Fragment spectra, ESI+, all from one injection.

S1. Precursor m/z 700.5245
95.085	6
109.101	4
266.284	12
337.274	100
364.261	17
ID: PE O-34:3, C39H74NO7P, [M+H]+ (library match). (ether phosphatidylethanolamine). Retention time: 20.3 min.

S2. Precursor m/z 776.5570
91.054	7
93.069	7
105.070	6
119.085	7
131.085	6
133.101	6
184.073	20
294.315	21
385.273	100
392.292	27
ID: Composition C45H79NO7P+; not identified further. Class: Glycerophospholipids. Retention time: 21.3 min.

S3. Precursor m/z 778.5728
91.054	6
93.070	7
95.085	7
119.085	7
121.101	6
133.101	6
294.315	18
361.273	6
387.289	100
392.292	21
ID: Composition C45H81NO7P+; not identified further. Class: Glycerophospholipids. Retention time: 21.8 min.

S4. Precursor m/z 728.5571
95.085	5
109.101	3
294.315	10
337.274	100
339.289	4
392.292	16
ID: Composition C41H79NO7P+; not identified further. Class: Glycerophospholipids. Retention time: 22.0 min.

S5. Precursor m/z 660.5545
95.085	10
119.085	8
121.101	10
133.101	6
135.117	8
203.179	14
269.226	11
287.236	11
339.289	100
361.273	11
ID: Best ion formula, uncertain: C41H74NO5+. Retention time: 22.1 min.

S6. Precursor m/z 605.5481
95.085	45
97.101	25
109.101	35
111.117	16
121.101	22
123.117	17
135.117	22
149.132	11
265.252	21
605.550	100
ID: Ion C39H73O4+, likely [M+H-H2O]+ of C39H74O5; structure open. Class: Glycerolipids. Retention time: 22.1 min.

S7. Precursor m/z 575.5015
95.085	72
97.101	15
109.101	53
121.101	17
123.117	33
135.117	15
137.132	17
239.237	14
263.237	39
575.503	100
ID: Composition C37H67O4+; not identified further. Class: Glycerolipids. Retention time: 22.2 min.

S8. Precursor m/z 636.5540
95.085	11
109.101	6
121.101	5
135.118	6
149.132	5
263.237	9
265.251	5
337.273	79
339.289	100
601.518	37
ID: [M+NH4]+ of DG 18:1_18:2, C39H70O5 (rule-based lipid annotation). Retention time: 22.3 min.

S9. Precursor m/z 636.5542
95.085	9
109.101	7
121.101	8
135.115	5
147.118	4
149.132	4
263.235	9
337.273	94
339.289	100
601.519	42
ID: diacylglycerol; DG 18:1_18:2; C39H70O5; [M+NH4]+. Double-bond positions are not determined. Retention time: 22.4 min.

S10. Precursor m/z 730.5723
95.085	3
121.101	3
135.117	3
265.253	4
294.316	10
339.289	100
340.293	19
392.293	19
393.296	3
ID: Composition C41H81NO7P+; not identified further. Class: Glycerophospholipids. Retention time: 22.8 min.

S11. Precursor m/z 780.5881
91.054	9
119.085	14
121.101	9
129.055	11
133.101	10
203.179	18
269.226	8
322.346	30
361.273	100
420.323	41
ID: Composition C45H83NO7P+; not identified further. Class: Glycerophospholipids. Retention time: 22.9 min.

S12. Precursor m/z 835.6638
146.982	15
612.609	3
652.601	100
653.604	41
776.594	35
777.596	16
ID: [M+Na]+ of SM 42:2;O2, C47H93N2O6P. Retention time: 22.9 min.

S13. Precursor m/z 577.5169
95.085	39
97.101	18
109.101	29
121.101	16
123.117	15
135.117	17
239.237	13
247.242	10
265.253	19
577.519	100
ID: Composition C37H69O4+; not identified further. Class: Glycerolipids. Retention time: 23.1 min.

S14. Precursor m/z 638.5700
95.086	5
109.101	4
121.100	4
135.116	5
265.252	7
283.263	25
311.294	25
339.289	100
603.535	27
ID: Lipid: DG 18:1_18:1 (C39H72O5, [M+NH4]+). Chain lengths come from the fragments; sn-positions and double-bond positions are open. Retention time: 23.2 min.

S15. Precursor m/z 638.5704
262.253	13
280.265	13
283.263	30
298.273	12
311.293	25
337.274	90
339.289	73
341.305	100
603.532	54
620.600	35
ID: Fragments are those of a diacylglycerol. Mass fits DG 36:2, C39H72O5, as [M+NH4]+. Retention time: 23.3 min.

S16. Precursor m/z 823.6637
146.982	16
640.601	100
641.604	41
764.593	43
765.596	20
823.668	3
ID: Ion C46H93N2NaO6P+, likely [M+Na]+ of C46H93N2O6P; structure open. Class: Sphingolipids. Retention time: 23.5 min.

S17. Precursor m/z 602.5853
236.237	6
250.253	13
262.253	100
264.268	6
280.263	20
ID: Composition C40H76NO2+; not identified further. Class: Fatty Acyls. Retention time: 23.5 min.

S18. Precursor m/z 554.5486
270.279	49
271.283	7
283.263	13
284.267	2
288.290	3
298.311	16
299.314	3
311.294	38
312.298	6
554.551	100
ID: Composition C35H72NO3+; not identified further. Retention time: 23.8 min.

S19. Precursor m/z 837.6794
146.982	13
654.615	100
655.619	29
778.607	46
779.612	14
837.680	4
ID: Ion C47H95N2NaO6P+, likely [M+Na]+ of C47H95N2O6P; structure open. Class: Sphingolipids. Retention time: 23.9 min.

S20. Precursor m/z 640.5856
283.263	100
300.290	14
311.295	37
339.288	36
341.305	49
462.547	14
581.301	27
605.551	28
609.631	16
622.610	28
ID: diacylglycerol; DG 18:0_18:1; C39H74O5; [M+NH4]+. Retention time: 24.1 min.

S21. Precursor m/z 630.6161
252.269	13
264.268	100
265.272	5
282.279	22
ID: [M+H-H2O]+ of Cer 18:1;O2/24:1, C42H81NO3 (rule-based lipid annotation). Retention time: 24.3 min.

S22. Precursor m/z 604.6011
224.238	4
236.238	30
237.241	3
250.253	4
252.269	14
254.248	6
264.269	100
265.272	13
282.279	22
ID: ceramide; Cer 18:1;O2/22:0; C40H79NO3; [M+H-H2O]+. Double-bond positions are not determined. Retention time: 24.3 min.

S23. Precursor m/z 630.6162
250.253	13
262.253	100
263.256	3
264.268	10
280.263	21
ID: Composition C42H80NO2+; not identified further. Class: Fatty Acyls. Retention time: 24.4 min.

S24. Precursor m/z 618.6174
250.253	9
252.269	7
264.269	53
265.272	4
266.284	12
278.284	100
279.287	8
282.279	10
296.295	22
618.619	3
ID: Cer 41:1;O2, C41H81NO3, [M+H-H2O]+; ceramide by its class-specific fragments. Retention time: 24.6 min.

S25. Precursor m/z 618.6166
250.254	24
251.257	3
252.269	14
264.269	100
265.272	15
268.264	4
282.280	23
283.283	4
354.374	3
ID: [M+H-H2O]+ of Cer 18:1;O2/23:0, C41H81NO3 (rule-based lipid annotation). Retention time: 24.7 min.

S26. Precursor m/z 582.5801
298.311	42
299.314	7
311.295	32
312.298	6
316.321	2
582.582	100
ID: Composition C37H76NO3+; not identified further. Retention time: 24.8 min.

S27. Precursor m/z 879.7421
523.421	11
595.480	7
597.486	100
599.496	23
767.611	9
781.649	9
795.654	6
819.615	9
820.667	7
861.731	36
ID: Best ion formula, uncertain: C57H99O6+. Retention time: 24.9 min.

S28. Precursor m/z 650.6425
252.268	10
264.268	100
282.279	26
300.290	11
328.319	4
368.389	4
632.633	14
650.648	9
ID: Head-group and chain ions give ceramide: Cer 18:1;O2/24:0, C42H83NO3, [M+H]+. Retention time: 25.1 min.

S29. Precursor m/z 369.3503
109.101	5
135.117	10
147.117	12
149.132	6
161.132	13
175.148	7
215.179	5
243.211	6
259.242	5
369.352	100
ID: Composition C27H45+; not identified further. Class: Steroids and steroid derivatives. Retention time: 25.2 min.

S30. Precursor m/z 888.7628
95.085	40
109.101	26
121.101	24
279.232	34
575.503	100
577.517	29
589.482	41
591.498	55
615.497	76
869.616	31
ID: Best ion formula, uncertain: C55H102NO7+. Retention time: 25.2 min.

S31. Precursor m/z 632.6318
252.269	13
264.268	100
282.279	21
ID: Head-group and chain ions give ceramide: Cer 18:1;O2/24:0, C42H83NO3, [M+H-H2O]+. Retention time: 25.3 min.

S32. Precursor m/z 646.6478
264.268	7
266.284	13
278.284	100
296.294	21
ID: Composition C43H84NO2+; not identified further. Class: Sphingolipids. Retention time: 25.4 min.

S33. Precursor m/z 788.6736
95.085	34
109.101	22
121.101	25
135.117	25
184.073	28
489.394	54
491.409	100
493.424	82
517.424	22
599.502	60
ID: [M+NH4]+ of TG 46:4, C49H86O6 (rule-based lipid annotation). Sum composition; the individual chains are not resolved. Retention time: 25.5 min.

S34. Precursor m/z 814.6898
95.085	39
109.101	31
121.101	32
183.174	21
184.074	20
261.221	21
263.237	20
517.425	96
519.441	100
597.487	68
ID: Level 3: TG 48:5 | C51H88O6 | [M+NH4]+. Only the total of carbons and double bonds is known. Retention time: 25.5 min.

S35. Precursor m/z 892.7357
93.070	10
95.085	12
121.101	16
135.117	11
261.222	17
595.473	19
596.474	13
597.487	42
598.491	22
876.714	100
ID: [M+NH4]+ of TG 54:8, C57H94O6 (rule-based lipid annotation). Retention time: 25.8 min.

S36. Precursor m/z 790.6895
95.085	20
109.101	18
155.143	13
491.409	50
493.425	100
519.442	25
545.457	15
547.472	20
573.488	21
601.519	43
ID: Level 3: TG 46:3 | C49H88O6 | [M+NH4]+. Sum composition; the individual chains are not resolved. Retention time: 25.9 min.

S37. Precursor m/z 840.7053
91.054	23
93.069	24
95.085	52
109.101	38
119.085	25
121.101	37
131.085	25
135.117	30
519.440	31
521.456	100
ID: triacylglycerol; TG 50:6; C53H90O6; [M+NH4]+. Sum composition; the individual chains are not resolved. Retention time: 25.9 min.

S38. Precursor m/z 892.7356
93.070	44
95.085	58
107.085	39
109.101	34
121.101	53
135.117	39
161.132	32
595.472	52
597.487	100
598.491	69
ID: [M+NH4]+ of TG 54:8, C57H94O6 (rule-based lipid annotation). Retention time: 26.0 min.

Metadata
Source: Homo sapiens
Method: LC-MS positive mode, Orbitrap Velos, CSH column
Material: plasma
Extract: modified Folch chloroform/methanol
Project: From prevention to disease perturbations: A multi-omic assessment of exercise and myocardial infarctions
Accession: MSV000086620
